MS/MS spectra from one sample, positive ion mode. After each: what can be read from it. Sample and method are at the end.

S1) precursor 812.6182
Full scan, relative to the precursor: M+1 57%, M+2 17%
(71.0856, 26),
(79.0542, 36),
(81.0700, 231) [C6H9+],
(83.0856, 107) [C6H11+],
(93.0701, 47) [C7H9+],
(95.0856, 200) [C7H11+],
(97.1013, 89) [C7H13+],
(107.0857, 38),
(109.1013, 110) [C8H13+],
(111.1169, 32),
(121.1012, 50) [C9H13+],
(123.1169, 76) [C9H15+],
(133.1010, 25),
(135.1169, 32),
(137.1323, 24),
(149.1330, 24),
(151.0754, 47) [C9H11O2+],
(263.2363, 29),
(306.2787, 52) [C20H36NO+],
(335.3307, 56) [C23H43O+],
(337.2737, 24),
(671.5975, 999) [C44H79O4+]
Call: phosphatidylethanolamine; PE 41:3; C46H86NO8P; [M+H]+. Observed at 6.7 min. CE 30.

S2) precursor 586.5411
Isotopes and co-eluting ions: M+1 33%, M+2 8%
(71.0857, 147) [C5H11+],
(81.0700, 74) [C6H9+],
(83.0856, 58) [C6H11+],
(85.1012, 121) [C6H13+],
(95.0856, 150) [C7H11+],
(97.1011, 49) [C7H13+],
(109.1013, 79) [C8H13+],
(123.1165, 47) [C9H15+],
(239.2379, 76) [C16H31O+],
(257.2473, 33),
(313.2739, 917) [C19H37O3+],
(551.5038, 999) [C35H67O4+ (loss of H2O + NH3)]
Call: Level 3: DG 16:0_16:0 | C35H68O5 | [M+NH4]+. Observed at 6.8 min. CE 30.

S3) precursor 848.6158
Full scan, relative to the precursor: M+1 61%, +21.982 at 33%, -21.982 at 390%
(81.0701, 114) [C6H9+],
(83.0858, 58) [C6H11+],
(86.0965, 52) [C5H12N+],
(93.0696, 27),
(95.0857, 108) [C7H11+],
(97.1015, 49) [C7H13+],
(109.1013, 47) [C8H13+],
(120.9663, 838),
(123.1167, 43) [C9H15+],
(125.0000, 35),
(145.9975, 40) [C2H6NNaO3P+],
(164.0084, 999) [C2H8NNaO4P+],
(184.0735, 591),
(349.3486, 32),
(439.2213, 60) [C21H37NaO6P+],
(525.3315, 34),
(543.3408, 22),
(685.6141, 300) [C45H81O4+],
(707.5953, 666) [C45H80NaO4+],
(725.6041, 37),
(805.5724, 387) [C45H83NaO8P+ (loss of C2H5N)],
(848.6145, 934) [C47H88NNaO8P+ (precursor)]
Call: Ion formula C47H88NNaO8P+; adduct and structure open. Class: Glycerophospholipids. This ion alone may not settle the call. (p = 0.94). Observed at 7.0 min. CE 30.

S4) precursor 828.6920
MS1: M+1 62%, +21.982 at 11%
(71.0857, 42) [C5H11+],
(72.0666, 32),
(79.0543, 53) [C6H7+],
(81.0700, 96) [C6H9+],
(83.0855, 51) [C6H11+],
(85.1011, 27),
(93.0701, 69) [C7H9+],
(95.0856, 106) [C7H11+],
(97.1012, 38),
(107.0857, 63) [C8H11+],
(109.1014, 50) [C8H13+],
(121.1014, 83) [C9H13+],
(135.1169, 60) [C10H15+],
(264.2688, 112) [C18H34N+],
(282.2792, 186) [C18H36NO+],
(384.3842, 44) [C24H50NO2+],
(630.6178, 59) [C42H80NO2+],
(648.6293, 999) [C42H82NO3+],
(666.6401, 326) [C42H84NO4+],
(685.6092, 33),
(686.6185, 54),
(687.6207, 503)
Call: Lipid HexCer 42:1;O3 (C48H93NO9, [M+H]+); chains and positions are not fixed. (p = 0.94). Observed at 7.3 min. CE 30.

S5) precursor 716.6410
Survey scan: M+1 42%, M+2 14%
(71.0857, 263) [C5H11+],
(75.0440, 96) [C3H7O2+],
(81.0700, 214) [C6H9+],
(83.0856, 138) [C6H11+],
(85.1013, 210) [C6H13+],
(95.0856, 270) [C7H11+],
(97.1012, 143) [C7H13+],
(109.1014, 175) [C8H13+],
(111.1170, 64) [C8H15+],
(113.0597, 40),
(123.1171, 105) [C9H15+],
(131.0702, 76) [C6H11O3+],
(137.1326, 24),
(267.2681, 166) [C18H35O+],
(341.3052, 999) [C21H41O3+],
(397.3329, 88),
(415.3416, 199) [C24H47O5+],
(575.5056, 79),
(601.5154, 40),
(607.5645, 87),
(681.6039, 627) [C42H81O6+ (loss of H2O + NH3)],
(716.6486, 71) [C42H86NO7+ (precursor)]
Call: Ion formula C42H86NO7+; adduct and structure open. Class: Glycerolipids. (p = 0.99). Observed at 7.5 min. CE 30.

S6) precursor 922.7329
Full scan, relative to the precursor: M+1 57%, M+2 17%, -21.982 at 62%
(500.3188, 20) [C24H47NNaO8+],
(742.6704, 7) [C46H89NNaO4+],
(760.6823, 5),
(922.7325, 999) [C52H101NNaO10+ (precursor)]
Call: Likely formula C52H101NO10 ([M+Na]+, ion C52H101NNaO10+). Class: Sphingolipids. (p = 0.98). Observed at 8.0 min. CE 30.

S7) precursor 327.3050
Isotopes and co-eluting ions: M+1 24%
(81.0701, 469) [C6H9+],
(83.0856, 95) [C6H11+],
(93.0702, 117) [C7H9+],
(95.0857, 487) [C7H11+],
(107.0856, 231) [C8H11+],
(109.1014, 439) [C8H13+],
(119.0859, 106) [C9H11+],
(121.1014, 298) [C9H13+],
(123.1171, 233) [C9H15+],
(133.1016, 101) [C10H13+],
(135.1170, 198) [C10H15+],
(147.1171, 169) [C11H15+],
(149.1327, 263) [C11H17+],
(161.1326, 176) [C12H17+],
(163.1482, 243) [C12H19+],
(175.1484, 115) [C13H19+],
(177.1643, 153) [C13H21+],
(189.1637, 146) [C14H21+],
(203.1798, 268) [C15H23+],
(217.1953, 242) [C16H25+],
(231.2108, 93) [C17H27+ (loss of C7H12)],
(327.3049, 999) [C24H39+ (precursor)]
Call: Ion formula C24H39+; adduct and structure open. (p = 0.92). Observed at 8.3 min. CE 30.

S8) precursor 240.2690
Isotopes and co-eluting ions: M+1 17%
(71.0857, 14) [C5H11+],
(83.0856, 55) [C6H11+],
(85.1013, 6) [C6H13+],
(97.1013, 38) [C7H13+],
(111.1169, 7) [C8H15+],
(240.2688, 999) [C16H34N+ (precursor)]
Call: Ion formula C16H34N+; adduct and structure open. (p = 1.00). Observed at 8.5 min. CE 30.

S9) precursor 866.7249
(79.0543, 352) [C6H7+],
(81.0700, 740) [C6H9+],
(83.0856, 202) [C6H11+],
(91.0541, 154) [C7H7+],
(93.0700, 444) [C7H9+],
(95.0857, 600) [C7H11+],
(107.0857, 290) [C8H11+],
(109.1012, 281) [C8H13+],
(119.0853, 155) [C9H11+],
(121.1013, 487) [C9H13+],
(123.1171, 196) [C9H15+],
(133.1014, 187) [C10H13+],
(135.1170, 363) [C10H15+],
(149.1333, 151) [C11H17+],
(261.2214, 210) [C18H29O+],
(469.3160, 189),
(470.3158, 180),
(569.4573, 530) [C37H61O4+],
(571.4725, 999) [C37H63O4+],
(595.4744, 378) [C39H63O4+],
(597.4880, 334) [C39H65O4+],
(599.5012, 212)
Call: Likely formula C55H92O6 ([M+NH4]+, ion C55H96NO6+). Class: Glycerolipids. (p = 0.96). Observed at 8.9 min. CE 30.

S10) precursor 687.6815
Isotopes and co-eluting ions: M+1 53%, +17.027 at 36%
(71.0857, 169) [C5H11+],
(81.0700, 999) [C6H9+],
(83.0856, 203) [C6H11+],
(93.0700, 202) [C7H9+],
(95.0857, 738) [C7H11+],
(97.1013, 247) [C7H13+],
(107.0858, 314) [C8H11+],
(109.1014, 528) [C8H13+],
(111.1170, 179) [C8H15+],
(119.0856, 222) [C9H11+],
(121.1013, 462) [C9H13+],
(123.1170, 306) [C9H15+],
(133.1011, 152) [C10H13+],
(135.1170, 322) [C10H15+],
(147.1170, 198) [C11H15+],
(149.1326, 364) [C11H17+],
(159.1169, 168) [C12H15+],
(161.1328, 216) [C12H17+],
(163.1484, 302) [C12H19+],
(189.1641, 210) [C14H21+],
(203.1795, 170) [C15H23+],
(687.6819, 941) [C50H87+ (precursor)]
Call: Formula only (level 4): C50H86, [M+H]+. Observed at 9.5 min. CE 30.

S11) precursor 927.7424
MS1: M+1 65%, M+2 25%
(79.0544, 35) [C6H7+],
(81.0701, 49) [C6H9+],
(83.0857, 17) [C6H11+],
(91.0544, 16) [C7H7+],
(93.0701, 41) [C7H9+],
(95.0857, 56) [C7H11+],
(97.1012, 14) [C7H13+],
(103.0777, 34),
(103.0863, 15),
(107.0860, 26) [C8H11+],
(109.1015, 24) [C8H13+],
(121.1014, 35) [C9H13+],
(131.0856, 7) [C10H11+],
(135.1168, 21) [C10H15+],
(149.1326, 7) [C11H17+],
(231.9233, 11),
(304.2198, 7),
(595.4709, 25) [C37H64NaO4+],
(617.4550, 55) [C39H62NaO4+],
(627.5337, 53),
(649.5168, 74) [C41H70NaO4+],
(927.7423, 999) [C59H100NaO6+ (precursor)]
Call: Tentative composition C59H100NaO6+. Observed at 9.8 min. CE 30.

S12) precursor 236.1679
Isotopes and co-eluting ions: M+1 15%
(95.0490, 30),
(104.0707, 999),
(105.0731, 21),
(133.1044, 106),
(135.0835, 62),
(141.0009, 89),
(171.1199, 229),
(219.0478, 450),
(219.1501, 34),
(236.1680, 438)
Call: Not annotated. Observed at 10.0 min. CE 30.

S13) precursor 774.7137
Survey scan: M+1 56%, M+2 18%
(79.0544, 75) [C6H7+],
(81.0699, 999) [C6H9+],
(83.0857, 103) [C6H11+],
(93.0699, 216) [C7H9+],
(95.0858, 593) [C7H11+],
(107.0855, 361) [C8H11+],
(109.1013, 697) [C8H13+],
(119.0860, 184) [C9H11+],
(121.1016, 362) [C9H13+],
(123.1169, 318) [C9H15+],
(135.1176, 218) [C10H15+],
(137.1329, 84) [C10H17+],
(147.1172, 93) [C11H15+],
(149.1327, 234) [C11H17+],
(159.1170, 84) [C12H15+],
(161.1321, 179) [C12H17+],
(163.1486, 105) [C12H19+],
(177.1637, 78) [C13H21+],
(189.1649, 81) [C14H21+],
(203.1796, 96) [C15H23+],
(219.1565, 90),
(259.2434, 78)
Call: Likely formula C53H88O2 ([M+NH4]+, ion C53H92NO2+). (p = 0.92). Observed at 10.0 min. CE 30.

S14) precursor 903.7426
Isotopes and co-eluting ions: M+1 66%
(81.0701, 29) [C6H9+],
(83.0856, 9) [C6H11+],
(93.0698, 10) [C7H9+],
(95.0857, 30) [C7H11+],
(97.1012, 10) [C7H13+],
(109.1011, 13) [C8H13+],
(121.1011, 12) [C9H13+],
(123.1169, 10) [C9H15+],
(135.1169, 10) [C10H15+],
(225.9231, 12),
(263.2355, 6) [C16H32NaO+],
(599.5049, 22) [C39H67O4+],
(601.5198, 48) [C39H69O4+],
(621.4867, 43),
(623.5012, 65) [C39H68NaO4+],
(903.7419, 999) [C57H100NaO6+ (precursor)]
Call: Likely formula C57H100O6 ([M+Na]+, ion C57H100NaO6+). Class: Glycerolipids. (p = 0.92). Observed at 10.1 min. CE 30.

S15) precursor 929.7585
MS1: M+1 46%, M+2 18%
(79.0544, 13) [C6H7+],
(81.0700, 34) [C6H9+],
(83.0856, 12) [C6H11+],
(93.0700, 17) [C7H9+],
(95.0857, 36) [C7H11+],
(97.1012, 10) [C7H13+],
(107.0855, 13) [C8H11+],
(109.1014, 16) [C8H13+],
(121.1011, 14) [C9H13+],
(123.1167, 9) [C9H15+],
(135.1169, 11) [C10H15+],
(216.7533, 7),
(597.4880, 29) [C39H65O4+],
(619.4697, 53) [C39H64NaO4+],
(627.5387, 20),
(629.5489, 24) [C39H74NaO4+],
(649.5175, 36) [C41H70NaO4+],
(651.5323, 38) [C41H72NaO4+],
(929.7574, 999) [C59H102NaO6+ (precursor)]
Call: Tentative composition C59H102NaO6+. Observed at 10.2 min. CE 30.

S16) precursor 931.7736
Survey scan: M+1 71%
(79.0545, 11) [C6H7+],
(81.0701, 49) [C6H9+],
(83.0857, 18) [C6H11+],
(93.0702, 15) [C7H9+],
(95.0857, 42) [C7H11+],
(97.1013, 16) [C7H13+],
(107.0857, 9) [C8H11+],
(109.1012, 19) [C8H13+],
(121.1013, 12) [C9H13+],
(123.1170, 15) [C9H15+],
(133.1012, 6) [C10H13+],
(135.1172, 11) [C10H15+],
(137.1326, 7) [C10H17+],
(232.9303, 13),
(232.9601, 6),
(263.2378, 10) [C18H31O+],
(599.5049, 31) [C39H67O4+],
(621.4854, 52) [C39H66NaO4+],
(629.5508, 49) [C41H73O4+],
(649.5187, 7),
(651.5335, 69),
(931.7733, 999) [C59H104NaO6+ (precursor)]
Call: Likely formula C59H104O6 ([M+Na]+, ion C59H104NaO6+). Class: Glycerolipids. (p = 0.95). Observed at 10.5 min. CE 30.

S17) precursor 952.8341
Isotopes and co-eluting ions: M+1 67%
(79.0544, 270) [C6H7+],
(81.0700, 848) [C6H9+],
(83.0856, 289) [C6H11+],
(93.0700, 391) [C7H9+],
(95.0856, 786) [C7H11+],
(97.1013, 240) [C7H13+],
(105.0702, 126) [C8H9+],
(107.0856, 272) [C8H11+],
(109.1012, 460) [C8H13+],
(119.0857, 147) [C9H11+],
(121.1013, 381) [C9H13+],
(123.1167, 181) [C9H15+],
(133.1010, 135) [C10H13+],
(135.1171, 291) [C10H15+],
(149.1325, 183) [C11H17+],
(161.1323, 128) [C12H17+],
(261.2216, 272) [C18H29O+],
(597.4883, 769) [C39H65O4+],
(625.5204, 532) [C41H69O4+],
(627.5345, 437) [C41H71O4+],
(655.5661, 692) [C43H75O4+],
(657.5821, 999) [C43H77O4+]
Call: triacylglycerol; TG 58:6; C61H106O6; [M+NH4]+. Observed at 10.6 min. CE 30.

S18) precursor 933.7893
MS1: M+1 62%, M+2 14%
(79.0542, 9) [C6H7+],
(81.0700, 37) [C6H9+],
(83.0855, 22) [C6H11+],
(93.0699, 9) [C7H9+],
(95.0857, 40) [C7H11+],
(97.1012, 15) [C7H13+],
(107.0855, 8) [C8H11+],
(109.1014, 18) [C8H13+],
(111.1170, 6) [C8H15+],
(121.1015, 14) [C9H13+],
(123.1166, 12) [C9H15+],
(135.1170, 12) [C10H15+],
(149.1328, 6) [C11H17+],
(601.5200, 23) [C39H69O4+],
(623.5012, 38) [C39H68NaO4+],
(629.5507, 17),
(631.5652, 19),
(651.5318, 37) [C41H72NaO4+],
(653.5446, 27),
(933.7886, 999) [C59H106NaO6+ (precursor)]
Call: Tentative composition C59H106NaO6+. Observed at 10.8 min. CE 30.

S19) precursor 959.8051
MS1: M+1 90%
(81.0699, 22) [C6H9+],
(83.0857, 14) [C6H11+],
(93.0698, 11) [C7H9+],
(95.0856, 23) [C7H11+],
(97.1013, 10) [C7H13+],
(109.1014, 12) [C8H13+],
(121.1014, 11) [C9H13+],
(213.1508, 7),
(213.1757, 8),
(239.9375, 12),
(599.4994, 7),
(621.4851, 12) [C39H66NaO4+],
(627.5369, 26) [C41H71O4+],
(649.5163, 52) [C41H70NaO4+],
(651.5361, 10) [C43H71O4+],
(657.5834, 11) [C43H77O4+],
(659.5977, 11),
(679.5619, 14),
(681.5804, 9),
(959.8043, 999) [C61H108NaO6+ (precursor)]
Call: Tentative composition C61H108NaO6+. Observed at 10.9 min. CE 30.

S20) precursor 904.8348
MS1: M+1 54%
(71.0858, 137) [C5H11+],
(81.0701, 314) [C6H9+],
(83.0857, 288) [C6H11+],
(85.1013, 104) [C6H13+],
(93.0702, 67) [C7H9+],
(95.0857, 381) [C7H11+],
(97.1013, 207) [C7H13+],
(107.0854, 52) [C8H11+],
(109.1013, 262) [C8H13+],
(111.1171, 103) [C8H15+],
(121.1013, 127) [C9H13+],
(123.1169, 105) [C9H15+],
(135.1170, 117) [C10H15+],
(137.1326, 61) [C10H17+],
(149.1326, 58) [C11H17+],
(239.2366, 53) [C16H31O+],
(265.2533, 122) [C18H33O+],
(293.2841, 70) [C20H37O+],
(577.5196, 999) [C37H69O4+],
(603.5366, 179) [C39H71O4+],
(605.5509, 884) [C39H73O4+],
(631.5670, 931) [C41H75O4+]
Call: [M+NH4]+ of TG 54:2, C57H106O6 (rule-based lipid annotation). Observed at 11.1 min. CE 30.

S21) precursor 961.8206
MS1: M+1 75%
(81.0701, 21) [C6H9+],
(83.0857, 11) [C6H11+],
(95.0857, 19) [C7H11+],
(97.1015, 9) [C7H13+],
(106.8642, 35),
(106.8734, 11),
(109.1013, 12) [C8H13+],
(121.1016, 10) [C9H13+],
(629.5454, 21),
(651.5338, 50),
(681.5815, 15),
(961.8203, 999) [C61H110NaO6+ (precursor)]
Call: Likely formula C61H110O6 ([M+Na]+, ion C61H110NaO6+). Class: Glycerolipids. (p = 0.96). Observed at 11.2 min. CE 30.

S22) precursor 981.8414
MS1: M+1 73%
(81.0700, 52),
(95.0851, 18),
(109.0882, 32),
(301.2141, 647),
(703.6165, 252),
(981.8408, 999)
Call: Unassigned. Observed at 11.5 min. CE 30.

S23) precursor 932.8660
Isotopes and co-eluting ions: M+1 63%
(71.0856, 142) [C5H11+],
(79.0543, 48) [C6H7+],
(81.0700, 292) [C6H9+],
(83.0856, 267) [C6H11+],
(85.1012, 108) [C6H13+],
(93.0699, 76) [C7H9+],
(95.0857, 374) [C7H11+],
(97.1013, 224) [C7H13+],
(107.0855, 60) [C8H11+],
(109.1013, 239) [C8H13+],
(111.1169, 93) [C8H15+],
(121.1015, 150) [C9H13+],
(123.1171, 98) [C9H15+],
(135.1169, 135) [C10H15+],
(149.1324, 67) [C11H17+],
(265.2529, 122) [C18H33O+],
(577.5169, 108),
(603.5354, 314) [C39H71O4+],
(605.5511, 513) [C39H73O4+],
(631.5674, 479) [C41H75O4+],
(633.5825, 999) [C41H77O4+],
(659.5959, 117)
Call: triacylglycerol; TG 56:2; C59H110O6; [M+NH4]+. Observed at 11.5 min. CE 30.

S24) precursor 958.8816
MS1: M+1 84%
(71.0857, 51) [C5H11+],
(79.0545, 43) [C6H7+],
(81.0700, 227) [C6H9+],
(83.0856, 183) [C6H11+],
(93.0700, 60) [C7H9+],
(95.0856, 250) [C7H11+],
(97.1013, 148) [C7H13+],
(107.0856, 53) [C8H11+],
(109.1013, 143) [C8H13+],
(111.1171, 65) [C8H15+],
(121.1012, 100) [C9H13+],
(123.1170, 71) [C9H15+],
(135.1169, 81) [C10H15+],
(149.1326, 44) [C11H17+],
(265.2519, 45),
(293.2832, 50),
(603.5344, 156) [C39H71O4+],
(629.5507, 94) [C41H73O4+],
(631.5665, 999) [C41H75O4+],
(657.5795, 48),
(659.5978, 523) [C43H79O4+],
(661.6136, 128) [C43H81O4+]
Call: triacylglycerol; TG 58:3; C61H112O6; [M+NH4]+. Only the total of carbons and double bonds is known. Observed at 11.5 min. CE 30.

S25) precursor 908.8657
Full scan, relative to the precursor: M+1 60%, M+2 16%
(71.0857, 98) [C5H11+],
(81.0701, 68) [C6H9+],
(83.0857, 64) [C6H11+],
(85.1013, 82) [C6H13+],
(95.0857, 118) [C7H11+],
(97.1013, 68) [C7H13+],
(109.1015, 67) [C8H13+],
(111.1170, 31),
(123.1171, 34),
(267.2681, 46) [C18H35O+],
(607.5664, 999) [C39H75O4+],
(635.5981, 31)
Call: triacylglycerol; TG 54:0; C57H110O6; [M+NH4]+. Sum composition; the individual chains are not resolved. Observed at 11.8 min. CE 30.

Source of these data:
Species: Arabidopsis thaliana
Instrument: Thermo Q Exactive HF hybrid Orbitrap
This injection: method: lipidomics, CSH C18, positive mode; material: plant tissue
Study: Arabidopsis Nit1 knockout metabolomics
